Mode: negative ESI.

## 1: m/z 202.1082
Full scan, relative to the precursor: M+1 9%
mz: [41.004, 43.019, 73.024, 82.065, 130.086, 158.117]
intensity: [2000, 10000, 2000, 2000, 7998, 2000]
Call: Composition C9H16NO4-; not identified further. Estimated probability 1.00. Observed at 175 s.
Annotated peaks: 158.117 C8H16NO2- (CO2 lost) | 130.086 C6H12NO2- (C3H4O2 lost) | 82.065 C5H8N- | 43.019 C2H3O- | 41.004 C2HO-

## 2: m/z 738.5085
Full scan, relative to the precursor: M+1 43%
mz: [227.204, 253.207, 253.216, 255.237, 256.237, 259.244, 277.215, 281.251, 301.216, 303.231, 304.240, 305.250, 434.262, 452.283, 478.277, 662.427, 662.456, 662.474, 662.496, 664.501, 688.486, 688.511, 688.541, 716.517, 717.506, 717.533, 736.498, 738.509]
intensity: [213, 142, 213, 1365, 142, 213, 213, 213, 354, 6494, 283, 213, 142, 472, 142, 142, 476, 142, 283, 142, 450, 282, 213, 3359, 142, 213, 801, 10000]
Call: C41H73NO8P-; most likely C41H74NO8P as [M-H]-. No structure assigned. Estimated probability 0.97. Observed at 147 s.
Annotated peaks: 738.509 precursor | 662.456 C38H65NO6P- (C3H8O2 lost) | 303.231 C20H31O2- | 301.216 C20H29O2-

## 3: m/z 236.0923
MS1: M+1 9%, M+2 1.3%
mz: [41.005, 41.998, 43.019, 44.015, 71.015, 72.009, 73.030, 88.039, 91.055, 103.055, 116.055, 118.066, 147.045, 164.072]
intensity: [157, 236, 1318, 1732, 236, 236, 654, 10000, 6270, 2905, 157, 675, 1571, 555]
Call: Level 2: N-lactoyl-phenylalanine | C12H15NO4 | [M-H]- | c1(CC(NC(=O)C(C)O)C(=O)O)ccccc1. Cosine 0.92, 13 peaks. Observed at 193 s.
Annotated peaks: 164.072 C9H10NO2- from *NC(Cc1ccccc1)C(=O)O | 147.045 C9H7O2- from *C(Cc1ccccc1)C(=O)O | 118.066 C8H8N- | 103.055 C8H7- | 91.055 C7H7- from *Cc1ccccc1 | 88.039 C3H6NO2- | 73.030 C3H5O2- | 72.009 C2H2NO2- | 71.015 C3H3O2- | 44.015 CH2NO- | 43.019 C2H3O- | 41.998 CNO- cyanate | 41.005 C2HO-

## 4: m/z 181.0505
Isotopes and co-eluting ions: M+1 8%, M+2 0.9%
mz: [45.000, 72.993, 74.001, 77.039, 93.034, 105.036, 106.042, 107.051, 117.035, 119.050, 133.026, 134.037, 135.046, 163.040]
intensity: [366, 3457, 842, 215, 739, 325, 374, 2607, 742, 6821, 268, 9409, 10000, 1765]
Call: [M-H]-, C9H10O4, O=C(O)C(O)Cc1ccc(O)cc1, Hydroxyphenyllactic acid [level 2]. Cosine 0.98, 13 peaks. Observed at 219 s.
Annotated peaks: 163.040 C9H7O3- (H2O lost) | 135.046 C8H7O2- (CH2O2 lost) | 119.050 C8H7O- (CH2O3 lost) | 117.035 C8H5O- (CH2O2 + H2O lost) | 107.051 C7H7O- from *Cc1ccc(O)cc1 | 105.036 C7H5O- from *Cc1ccc(O)cc1 | 93.034 C6H5O- from *c1ccc(O)cc1 | 77.039 C6H5- | 72.993 C2HO3-

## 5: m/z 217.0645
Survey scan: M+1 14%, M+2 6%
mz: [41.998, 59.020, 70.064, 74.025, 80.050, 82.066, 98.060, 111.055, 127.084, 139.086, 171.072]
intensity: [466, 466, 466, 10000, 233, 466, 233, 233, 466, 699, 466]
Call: C8H13N2O3S-; most likely C8H14N2O3S as [M-H]-. No structure assigned. Estimated probability 0.94. Observed at 213 s.
Ranked candidates for C8H14N2O3S [M-H]-: CC1(C)SCNC1C(=O)NCC(=O)O (in silico) 0.15 | other 0.85
Annotated peaks: 139.086 C7H11N2O- (CH2O2S lost) | 82.066 C5H8N- | 74.025 C2H4NO2- | 41.998 CNO-

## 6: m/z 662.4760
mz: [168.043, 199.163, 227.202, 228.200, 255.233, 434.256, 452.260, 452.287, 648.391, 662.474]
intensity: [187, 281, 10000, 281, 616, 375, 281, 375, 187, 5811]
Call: C35H69NO8P-; most likely C35H70NO8P as [M-H]-. No structure assigned. Estimated probability 0.97. Observed at 150 s.
Annotated peaks: 662.474 precursor | 255.233 C16H31O2- | 227.202 C14H27O2-

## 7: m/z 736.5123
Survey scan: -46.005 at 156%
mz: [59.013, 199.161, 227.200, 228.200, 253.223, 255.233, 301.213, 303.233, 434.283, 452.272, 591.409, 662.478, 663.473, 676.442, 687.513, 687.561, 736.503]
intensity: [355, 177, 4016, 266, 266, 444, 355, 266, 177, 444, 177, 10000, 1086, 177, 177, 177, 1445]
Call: Fragments are those of a phosphatidylcholine. Mass fits PC 14:0_14:0, C36H72NO8P, as [M+CH3COO]-. The spectrum gives chain length, not branching or attachment site. Observed at 150 s.
Annotated peaks: 662.478 C35H69NO8P- (C3H6O2 lost) | 255.233 C16H31O2- | 227.200 C14H27O2-

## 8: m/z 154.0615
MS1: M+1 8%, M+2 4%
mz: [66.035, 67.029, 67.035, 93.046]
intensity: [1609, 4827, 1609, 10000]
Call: Composition C6H8N3O2-; not identified further. Estimated probability 1.00. Observed at 173 s.
Annotated peaks: 93.046 C5H5N2- (CH3NO2 lost) | 67.029 C3H3N2- (C3H5NO2 lost) | 66.035 C4H4N- (C2H4N2O2 lost)

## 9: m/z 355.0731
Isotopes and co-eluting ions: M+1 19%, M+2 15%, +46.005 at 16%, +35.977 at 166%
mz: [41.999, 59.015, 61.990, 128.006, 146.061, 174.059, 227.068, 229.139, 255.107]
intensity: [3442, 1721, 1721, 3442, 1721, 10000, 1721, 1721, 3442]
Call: Composition C16H16N2NaO4S-; not identified further. This ion alone may not settle the call. Estimated probability 0.98. Observed at 153 s.
Annotated peaks: 227.068 C12H12NaO3- | 174.059 C7H12NO2S- | 146.061 C9H8NO- | 41.999 CNO-

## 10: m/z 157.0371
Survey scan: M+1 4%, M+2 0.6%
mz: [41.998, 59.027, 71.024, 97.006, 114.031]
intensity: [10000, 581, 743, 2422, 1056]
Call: Neutral formula C4H6N4O3 ([M-H]-); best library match Allantoin, SMILES C1(=O)NC(=O)C(NC(N)=O)N1. A positional isomer or stereoisomer could give the same spectrum. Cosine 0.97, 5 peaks. Observed at 179 s.
Annotated peaks: 114.031 C3H4N3O2- (HNCO lost) | 97.006 C3HN2O2- (CH4N2O lost) | 71.024 C2H3N2O- (C2H2N2O2 lost) | 41.998 CNO- cyanate

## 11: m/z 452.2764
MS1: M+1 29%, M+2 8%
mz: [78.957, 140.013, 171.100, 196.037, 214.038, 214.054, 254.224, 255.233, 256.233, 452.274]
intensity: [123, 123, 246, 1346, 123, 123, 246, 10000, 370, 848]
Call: lysophosphatidylethanolamine; LPE 16:0; C21H44NO7P; [M-H]-. Observed at 196 s.
Annotated peaks: 452.274 precursor | 255.233 C16H31O2- | 196.037 C5H11NO5P-

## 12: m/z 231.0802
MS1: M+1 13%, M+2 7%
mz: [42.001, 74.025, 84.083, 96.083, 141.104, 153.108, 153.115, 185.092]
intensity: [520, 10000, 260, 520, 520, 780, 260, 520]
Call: C9H15N2O3S-; most likely C9H16N2O3S as [M-H]-. No structure assigned. Estimated probability 0.92. Observed at 194 s.
Ranked candidates for C9H16N2O3S [M-H]-: CCCC1NC(C(=O)NCC(=O)O)CS1 (in silico) 0.09 | CC(C)C1NC(C(=O)NCC(=O)O)CS1 (in silico) 0.05 | CC1NC(C(=O)NCC(=O)O)C(C)(C)S1 (in silico) 0.03 | other 0.83
Annotated peaks: 185.092 C8H13N2O3- (CH2S lost) | 141.104 C7H13N2O- (C2H2O2S lost) | 74.025 C2H4NO2-

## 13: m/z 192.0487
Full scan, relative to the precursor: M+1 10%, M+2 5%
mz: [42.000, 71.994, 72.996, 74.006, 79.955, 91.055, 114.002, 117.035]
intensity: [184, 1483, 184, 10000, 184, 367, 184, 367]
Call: Composition C10H10NOS-; not identified further. Estimated probability 0.99. Observed at 154 s.
Annotated peaks: 74.006 C2H4NS-

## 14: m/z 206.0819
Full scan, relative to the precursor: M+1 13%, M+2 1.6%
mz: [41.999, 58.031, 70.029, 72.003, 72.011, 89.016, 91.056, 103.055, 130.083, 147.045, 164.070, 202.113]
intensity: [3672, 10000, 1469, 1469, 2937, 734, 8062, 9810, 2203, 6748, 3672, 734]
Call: Level 2: N-acetylphenylalanine | C11H13NO3 | [M-H]- | CC(=O)NC(Cc1ccccc1)C(=O)O. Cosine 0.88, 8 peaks. Observed at 202 s.
Annotated peaks: 147.045 C9H7O2- from *C(Cc1ccccc1)C(=O)O | 103.055 C8H7- | 91.056 C7H7- from *Cc1ccccc1 | 70.029 C3H4NO- | 58.031 C2H4NO- | 41.999 CNO- cyanate

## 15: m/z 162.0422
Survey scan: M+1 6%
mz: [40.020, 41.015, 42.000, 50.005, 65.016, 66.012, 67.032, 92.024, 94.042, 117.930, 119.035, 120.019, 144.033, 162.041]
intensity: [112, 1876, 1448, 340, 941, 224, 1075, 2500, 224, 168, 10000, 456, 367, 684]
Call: Neutral formula C6H5N5O ([M-H]-); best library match Pterin, SMILES N=c1nc(O)c2nccnc2[nH]1. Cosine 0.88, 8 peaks. Observed at 179 s.
Annotated peaks: 162.041 precursor | 94.042 C4H4N3- (C2N2O lost) | 92.024 C4H2N3- (C2H2N2O lost) | 65.016 C3HN2- (C3H3N3O lost) | 50.005 C3N-

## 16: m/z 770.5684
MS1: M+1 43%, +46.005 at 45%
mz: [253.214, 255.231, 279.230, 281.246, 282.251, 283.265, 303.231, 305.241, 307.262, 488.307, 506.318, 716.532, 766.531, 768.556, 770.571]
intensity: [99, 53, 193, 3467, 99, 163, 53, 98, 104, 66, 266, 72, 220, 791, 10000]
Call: C43H81NO8P-; most likely C43H82NO8P as [M-H]-. No structure assigned. Estimated probability 0.95. Observed at 144 s.
Ranked candidates for C43H82NO8P [M-H]-: PE-NMe2(18:1(11Z)/18:1(9Z)), CCCCCCC=CCCCCCCCCCC(=O)OCC(COP(=O)(O)OCCN(C)C)OC(=O)CCCCCCCC=CCCCCCCCC 0.14 | other 0.86
Annotated peaks: 770.571 precursor | 283.265 C18H35O2- | 281.246 C18H33O2- | 279.230 C18H31O2-

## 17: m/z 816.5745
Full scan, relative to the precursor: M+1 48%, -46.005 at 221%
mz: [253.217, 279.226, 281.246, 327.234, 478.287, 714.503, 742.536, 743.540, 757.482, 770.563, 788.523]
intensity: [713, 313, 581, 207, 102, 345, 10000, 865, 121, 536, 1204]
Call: Composition C44H83NO10P-; not identified further. Estimated probability 0.98. Observed at 144 s.
Annotated peaks: 770.563 C43H81NO8P- (CH2O2 lost) | 742.536 C41H77NO8P- (C3H6O2 lost) | 281.246 C18H33O2- | 253.217 C16H29O2-

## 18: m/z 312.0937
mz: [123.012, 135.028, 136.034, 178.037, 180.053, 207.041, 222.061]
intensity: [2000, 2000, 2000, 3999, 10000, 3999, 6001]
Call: C11H14N5O6-; most likely C11H15N5O6 as [M-H]-. No structure assigned. Estimated probability 0.92. Observed at 213 s.
Ranked candidates for C11H15N5O6 [M-H]-: COc1nc2c(=O)[nH]c(N)nc2n1C1OC(CO)C(O)C1O 0.13 | Cn1c(=O)n(C2OC(CO)C(O)C2O)c2nc(N)[nH]c(=O)c21 0.08 | other 0.79
Annotated peaks: 207.041 C9H7N2O4- | 180.053 C6H6N5O2- | 178.037 C6H4N5O2-

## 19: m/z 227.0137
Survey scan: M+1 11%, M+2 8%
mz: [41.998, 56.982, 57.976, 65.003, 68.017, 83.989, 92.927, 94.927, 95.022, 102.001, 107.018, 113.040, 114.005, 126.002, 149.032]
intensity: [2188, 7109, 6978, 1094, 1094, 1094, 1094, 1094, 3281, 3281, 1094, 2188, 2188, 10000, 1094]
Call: C8H7N2O4S-; most likely C8H8N2O4S as [M-H]-. No structure assigned. Class: Carboxylic acids and derivatives. Estimated probability 0.93. Observed at 204 s.
Annotated peaks: 126.002 C5H4NOS- | 102.001 C3H4NOS- | 65.003 C4HO- | 57.976 CNS- | 41.998 CNO-

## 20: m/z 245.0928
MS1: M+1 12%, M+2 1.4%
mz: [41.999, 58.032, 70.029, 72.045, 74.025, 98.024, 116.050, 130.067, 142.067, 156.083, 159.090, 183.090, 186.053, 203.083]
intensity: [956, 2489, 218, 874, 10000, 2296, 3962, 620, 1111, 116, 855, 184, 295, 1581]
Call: N-Acetyltryptophan, C13H14N2O3, [M-H]-, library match (level 2). SMILES CC(=O)NC(Cc1c[nH]c2ccccc12)C(=O)O. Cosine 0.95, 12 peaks. Observed at 210 s.
Annotated peaks: 203.083 C11H11N2O2- (C2H2O lost) | 156.083 C11H10N- (C2H3NO3 lost) | 142.067 C10H8N- | 130.067 C9H8N- from *Cc1c[nH]c2ccccc12 | 116.050 C8H6N- from *c1c[nH]c2ccccc12 | 98.024 C4H4NO2- | 74.025 C2H4NO2- glycinate | 72.045 C3H6NO- | 70.029 C3H4NO-

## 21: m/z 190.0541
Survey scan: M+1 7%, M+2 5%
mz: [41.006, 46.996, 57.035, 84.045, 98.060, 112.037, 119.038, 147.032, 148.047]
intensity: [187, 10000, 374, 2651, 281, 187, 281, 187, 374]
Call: Putatively N-acetyl-dl-methionine (C7H13NO3S, [M-H]-): CSCCC(NC(C)=O)C(=O)O. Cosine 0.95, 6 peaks. Observed at 223 s.
Annotated peaks: 98.060 C5H8NO- (C2H4O2S lost) | 84.045 C4H6NO- | 57.035 C3H5O- | 46.996 CH3S-

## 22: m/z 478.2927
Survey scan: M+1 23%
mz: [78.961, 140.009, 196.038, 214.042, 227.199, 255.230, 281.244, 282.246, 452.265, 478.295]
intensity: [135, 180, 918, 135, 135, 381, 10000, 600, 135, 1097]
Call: LPE 18:1, C23H46NO7P, [M-H]- (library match). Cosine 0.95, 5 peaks. Observed at 194 s.

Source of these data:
Species: Homo sapiens
MS platform: ABI Sciex 6600 TripleTOF
Study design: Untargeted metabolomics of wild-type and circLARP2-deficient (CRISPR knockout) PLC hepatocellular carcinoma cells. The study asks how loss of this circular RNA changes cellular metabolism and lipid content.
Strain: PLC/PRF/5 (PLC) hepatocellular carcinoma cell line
Genotype: wild type
Material: Cultured cells
Sample: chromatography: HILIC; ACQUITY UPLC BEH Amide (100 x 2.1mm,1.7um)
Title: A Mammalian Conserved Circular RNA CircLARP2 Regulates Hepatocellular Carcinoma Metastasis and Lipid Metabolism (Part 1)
